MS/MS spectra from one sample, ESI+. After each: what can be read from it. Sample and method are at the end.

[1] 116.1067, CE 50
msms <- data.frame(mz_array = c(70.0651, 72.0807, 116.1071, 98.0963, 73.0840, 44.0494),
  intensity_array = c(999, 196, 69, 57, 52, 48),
  annotation = c("C4H8N+ (C2H6O lost)", "C4H10N+ (C2H4O lost)", "C6H14NO+ precursor", "C6H12N+ (H2O lost)", NA, "C2H6N+ (C4H8O lost)"))
The ion is C6H14NO+. Confidence 1.00. Retention 8.9 min.

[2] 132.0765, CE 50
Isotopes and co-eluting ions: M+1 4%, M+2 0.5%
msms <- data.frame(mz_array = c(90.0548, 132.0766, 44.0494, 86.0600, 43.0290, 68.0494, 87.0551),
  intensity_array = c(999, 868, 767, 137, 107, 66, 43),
  annotation = c("C3H8NO2+ (CH2N2 lost)", "C4H10N3O2+ precursor", "C2H6N+ (C2H4N2O2 lost)", NA, NA, NA, "C3H7N2O+ (CH3NO lost)"))
Neutral formula C4H9N3O2 ([M+H]+); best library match Creatine, SMILES C(C(=O)O)N(C)C(=N)N. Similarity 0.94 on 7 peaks. Retention 8.9 min.

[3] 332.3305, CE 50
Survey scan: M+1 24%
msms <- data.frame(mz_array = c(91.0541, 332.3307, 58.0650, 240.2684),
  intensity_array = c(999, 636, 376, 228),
  annotation = c("C7H7+", "C23H42N+ precursor", "C3H8N+", "C16H34N+ (C7H8 lost)"))
Benzyl-dimethyl-tetradecylammonium, CCCCCCCCCCCCCC[N+](C)(C)Cc1ccccc1 or a close isomer (C23H42N, [M]+). Confidence 0.97. Retention 8.9 min.
Ranked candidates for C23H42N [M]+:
- Benzyl-dimethyl-tetradecylammonium, CCCCCCCCCCCCCC[N+](C)(C)Cc1ccccc1, p=97%
- not listed, p=3%

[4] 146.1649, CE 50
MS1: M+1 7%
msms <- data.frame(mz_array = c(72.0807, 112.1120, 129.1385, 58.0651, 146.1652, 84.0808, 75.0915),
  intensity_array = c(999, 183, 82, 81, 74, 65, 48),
  annotation = c("C4H10N+ (piece *CCCCN)", NA, "C7H17N2+ (NH3 lost)", "C3H8N+ (C4H12N2 lost)", "C7H20N3+ precursor", NA, "C3H11N2+ (C4H9N lost)"))
spermidine, C7H19N3, [M+H]+, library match (level 2). SMILES C(CCN)CNCCCN. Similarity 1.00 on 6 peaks. Retention 8.9 min.

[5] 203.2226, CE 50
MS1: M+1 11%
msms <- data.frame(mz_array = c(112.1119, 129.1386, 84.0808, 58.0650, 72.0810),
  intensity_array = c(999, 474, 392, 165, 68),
  annotation = c(NA, "C7H17N2+ (piece *CCCCNCCCN)", "C5H10N+", "C3H8N+", "C4H10N+"))
Putatively Spermine (C10H26N4, [M+H]+): NCCCNCCCCNCCCN Isomers are not excluded. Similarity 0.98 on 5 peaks. Retention 8.9 min.

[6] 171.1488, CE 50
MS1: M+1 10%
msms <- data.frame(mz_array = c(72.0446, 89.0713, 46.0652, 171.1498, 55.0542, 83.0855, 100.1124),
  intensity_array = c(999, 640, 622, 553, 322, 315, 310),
  annotation = c("C3H6NO+ (C6H13N lost)", "C3H9N2O+ (C6H10 lost)", "C2H8N+", "C9H19N2O+ precursor", "C4H7+", "C6H11+ (piece *C1CCCCC1)", "C6H14N+ (piece *NC1CCCCC1)"))
Best structure, with high confidence: 3-Cyclohexyl-1,1-dimethylurea, CN(C)C(=O)NC1CCCCC1 (C9H18N2O, [M+H]+). Confidence 0.92. Retention 8.9 min.
Ranked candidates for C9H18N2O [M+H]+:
- 3-Cyclohexyl-1,1-dimethylurea, CN(C)C(=O)NC1CCCCC1, p=92%
- not listed, p=8%

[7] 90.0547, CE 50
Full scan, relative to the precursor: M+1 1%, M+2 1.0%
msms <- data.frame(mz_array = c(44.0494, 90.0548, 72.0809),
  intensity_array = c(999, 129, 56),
  annotation = c("C2H6N+ (CH2O2 lost)", "C3H8NO2+ precursor", NA))
The ion is C3H8NO2+. May be an in-source fragment. Confidence 1.00. Retention 8.9 min.

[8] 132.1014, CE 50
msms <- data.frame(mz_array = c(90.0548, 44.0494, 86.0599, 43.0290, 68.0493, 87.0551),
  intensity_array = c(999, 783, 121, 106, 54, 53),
  annotation = c("C3H8NO2+ (C3H6 lost)", "C2H6N+ (C4H8O2 lost)", "C4H8NO+ (C2H6O lost)", NA, "C4H6N+ (C2H8O2 lost)", NA))
C6H14NO2+; most likely C6H13NO2 as [M+H]+. No structure assigned. Confidence 0.98. Retention 8.9 min.
Ranked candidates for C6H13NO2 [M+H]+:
- 2-(propan-2-ylamino)propanoic acid, CC(C)NC(C)C(=O)O, p=18%
- Leucine, CC(C)CC(N)C(=O)O, p=4%
- not listed, p=78%

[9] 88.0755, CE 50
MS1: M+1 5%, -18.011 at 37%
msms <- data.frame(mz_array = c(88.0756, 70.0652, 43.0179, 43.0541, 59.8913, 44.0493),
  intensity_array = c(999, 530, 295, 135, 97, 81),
  annotation = c("C4H10NO+ precursor", "C4H8N+ (H2O lost)", "C2H3O+ (C2H7N lost)", "C3H7+ (CH3NO lost)", NA, "C2H6N+ (C2H4O lost)"))
C4H10NO+; most likely C4H9NO as [M+H]+. No structure assigned. Confidence 0.92. Retention 8.9 min.
Ranked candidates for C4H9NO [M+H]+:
- 3-aminobutan-2-one, CC(=O)C(C)N, p=18%
- not listed, p=82%

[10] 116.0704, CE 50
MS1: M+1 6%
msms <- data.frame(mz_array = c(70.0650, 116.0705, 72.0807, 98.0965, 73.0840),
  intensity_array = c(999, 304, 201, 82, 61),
  annotation = c("C4H8N+ (CH2O2 lost)", "C5H10NO2+ precursor", "C4H10N+ (CO2 lost)", NA, NA))
The ion is C5H10NO2+. Class: Carboxylic acids and derivatives. May be an in-source fragment. Confidence 1.00. Retention 8.9 min.

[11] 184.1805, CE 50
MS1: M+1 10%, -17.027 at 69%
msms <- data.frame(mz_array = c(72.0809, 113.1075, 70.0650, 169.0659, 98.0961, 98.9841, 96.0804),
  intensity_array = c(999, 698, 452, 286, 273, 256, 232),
  annotation = c("C4H10N+", "C6H13N2+ (C4H9N lost)", "C4H8N+", NA, "C6H12N+ (C4H10N2 lost)", NA, "C6H10N+ (C4H12N2 lost)"))
C10H22N3+; most likely C10H21N3 as [M+H]+. No structure assigned. Confidence 0.88. Retention 8.9 min.
Ranked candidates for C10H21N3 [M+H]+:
- N'-(3,4,5,6-tetrahydro-2H-azepin-7-yl)butane-1,4-diamine, NCCCCNC1=NCCCCC1, p=18%
- not listed, p=82%

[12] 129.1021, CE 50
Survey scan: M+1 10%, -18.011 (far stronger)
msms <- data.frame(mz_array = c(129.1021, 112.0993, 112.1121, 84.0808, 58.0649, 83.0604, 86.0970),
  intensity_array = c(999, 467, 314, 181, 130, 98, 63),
  annotation = c("C6H13N2O+ precursor", NA, NA, "C5H10N+ (CH3NO lost)", "C3H8N+ (C3H5NO lost)", "C4H7N2+ (C2H6O lost)", "C5H12N+ (HNCO lost)"))
The ion is C6H13N2O+. Confidence 1.00. Retention 8.9 min.
Ranked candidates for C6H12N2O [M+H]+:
- 1-oxido-4-aza-1-azoniabicyclo[2.2.2]octane, [O-][N+]12CCN(CC1)CC2, p=22%
- 6-hydroxy-1,6-diazabicyclo[3.2.1]octane, ON1CN2CCCC1C2, p=4%
- not listed, p=74%

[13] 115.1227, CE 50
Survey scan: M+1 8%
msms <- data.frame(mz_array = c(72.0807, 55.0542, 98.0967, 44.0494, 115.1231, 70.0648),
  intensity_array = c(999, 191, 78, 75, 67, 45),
  annotation = c("C4H10N+ (C2H5N lost)", "C4H7+ (C2H8N2 lost)", "C6H12N+ (NH3 lost)", "C2H6N+ (C4H9N lost)", "C6H15N2+ precursor", "C4H8N+ (C2H7N lost)"))
C6H15N2+; most likely C6H14N2 as [M+H]+. No structure assigned. Confidence 0.74. Retention 9.0 min.
Ranked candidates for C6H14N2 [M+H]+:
- 2,4,5-trimethylimidazolidine, CC1NC(C)C(C)N1, p=5%
- 2-methyl-1,3-diazepane, CC1NCCCCN1, p=4%
- N'-ethenylbutane-1,4-diamine, C=CNCCCCN, p=4%
- 2-(aziridin-1-yl)-2-methylpropan-1-amine, CC(C)(CN)N1CC1, p=3%
- not listed, p=84%

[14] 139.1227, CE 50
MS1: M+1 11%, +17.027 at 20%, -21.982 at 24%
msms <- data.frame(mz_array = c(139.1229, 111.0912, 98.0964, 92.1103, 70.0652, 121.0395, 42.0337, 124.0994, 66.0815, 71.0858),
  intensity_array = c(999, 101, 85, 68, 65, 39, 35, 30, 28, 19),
  annotation = c("C8H15N2+ precursor", "C6H11N2+ (C2H4 lost)", "C6H12N+ (C2H3N lost)", NA, "C4H8N+ (C4H7N lost)", NA, "C2H4N+ (C6H11N lost)", NA, NA, "C5H11+ (C3H4N2 lost)"))
The ion is C8H15N2+. Confidence 1.00. Retention 9.0 min.

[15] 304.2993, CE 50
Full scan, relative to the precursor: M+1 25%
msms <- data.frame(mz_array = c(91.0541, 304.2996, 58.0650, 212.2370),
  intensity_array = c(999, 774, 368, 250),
  annotation = c("C7H7+", "C21H38N+ precursor", "C3H8N+", "C14H30N+ (C7H8 lost)"))
Benzododecinium, CCCCCCCCCCCC[N+](C)(C)Cc1ccccc1 or a close isomer (C21H38N, [M]+). Class: Benzene and substituted derivatives. Confidence 0.97. Retention 9.0 min.
Ranked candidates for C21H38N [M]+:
- Benzododecinium, CCCCCCCCCCCC[N+](C)(C)Cc1ccccc1, p=97%
- not listed, p=3%

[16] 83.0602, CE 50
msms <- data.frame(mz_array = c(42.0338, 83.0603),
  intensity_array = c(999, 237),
  annotation = c("C2H4N+ (C2H3N lost)", "C4H7N2+ precursor"))
The ion is C4H7N2+. Confidence 1.00. Retention 9.0 min.

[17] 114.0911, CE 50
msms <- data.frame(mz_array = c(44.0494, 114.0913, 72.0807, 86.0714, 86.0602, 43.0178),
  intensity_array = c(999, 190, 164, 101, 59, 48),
  annotation = c("C2H6N+ (C4H6O lost)", "C6H12NO+ precursor", "C4H10N+ (C2H2O lost)", NA, "C4H8NO+ (C2H4 lost)", "C2H3O+ (C4H9N lost)"))
The ion is C6H12NO+. Confidence 0.97. Retention 9.0 min.

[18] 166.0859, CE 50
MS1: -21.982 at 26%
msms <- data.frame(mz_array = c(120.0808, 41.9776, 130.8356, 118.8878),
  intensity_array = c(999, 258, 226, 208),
  annotation = c("C8H10N+ (CH2O2 lost)", NA, NA, NA))
C9H12NO2+; most likely C9H11NO2 as [M+H]+. No structure assigned. Confidence 0.91. Retention 9.0 min.
Ranked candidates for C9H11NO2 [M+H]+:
- Phenylalanine, NC(Cc1ccccc1)C(=O)O, p=14%
- not listed, p=86%

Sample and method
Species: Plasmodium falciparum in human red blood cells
Instrument: Thermo Orbitrap Exploris 240
Treatment: vehicle (DMSO)
Strain: PfD7-GFP
Health: infected
Material: red blood cells
Time: 8 h
Sample: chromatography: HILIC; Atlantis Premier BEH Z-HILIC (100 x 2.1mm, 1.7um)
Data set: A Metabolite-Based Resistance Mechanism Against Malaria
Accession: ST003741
